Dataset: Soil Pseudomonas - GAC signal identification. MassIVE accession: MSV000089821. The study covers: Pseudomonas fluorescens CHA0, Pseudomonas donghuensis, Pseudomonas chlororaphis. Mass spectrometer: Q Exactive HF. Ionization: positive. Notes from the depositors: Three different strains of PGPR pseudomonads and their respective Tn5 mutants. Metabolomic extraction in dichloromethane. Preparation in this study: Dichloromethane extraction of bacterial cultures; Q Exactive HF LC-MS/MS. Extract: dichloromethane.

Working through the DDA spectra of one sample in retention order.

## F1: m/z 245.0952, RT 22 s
70.0656(19)[C4H8N+] 98.0603(3) 120.0808(15)[C8H10N+] 125.0709(14)[C6H9N2O+] 153.0664(2) 153.1021(3) 154.0736(5) 172.1119(1) 181.0969(100)[C9H13N2O2+ loss of CH4OS] 217.1335(2) 227.0845(1) 245.0961(4)[C10H17N2O3S+ (precursor)]
Ion C10H17N2O3S+, likely [M+H]+ of C10H16N2O3S; structure open. Confidence 1.00.
Candidates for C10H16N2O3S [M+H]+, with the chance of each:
  45% Cyclo(L-Pro-OMet), C[S+]([O-])CCC1NC(=O)C2CCCN2C1=O
  55% something else

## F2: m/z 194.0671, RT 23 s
54.0345(1) 57.0454(1) 82.0292(1) 82.0404(1) 109.0510(30)[C4H5N4+ loss of C3H3NO2] 111.0667(2)[C4H7N4+ loss of C3HNO2] 137.0457(50)[C5H5N4O+ loss of C2H3NO] 155.0559(1) 194.0670(100)[C7H8N5O2+ (precursor)]
Ion C7H8N5O2+, likely [M+H]+ of C7H7N5O2; structure open. Confidence 0.98.
Candidates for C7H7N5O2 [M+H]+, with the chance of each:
  34% Toxoflavin, Cn1ncnc2c(=O)n(C)c(=O)nc1-2
  14% Fervenulin, Cn1c(=O)c2ncnnc2n(C)c1=O
  6% 3,6-dimethyl-4aH-pyrimido[5,4-e][1,2,4]triazine-5,7-dione, CC1=NC2C(=O)N(C)C(=O)N=C2N=N1
  3% CN1C(=O)C(=N)C(=NC#N)N(C)C1=O
  43% something else

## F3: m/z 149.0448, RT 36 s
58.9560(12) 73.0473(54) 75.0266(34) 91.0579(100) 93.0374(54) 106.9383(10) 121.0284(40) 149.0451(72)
Not annotated.
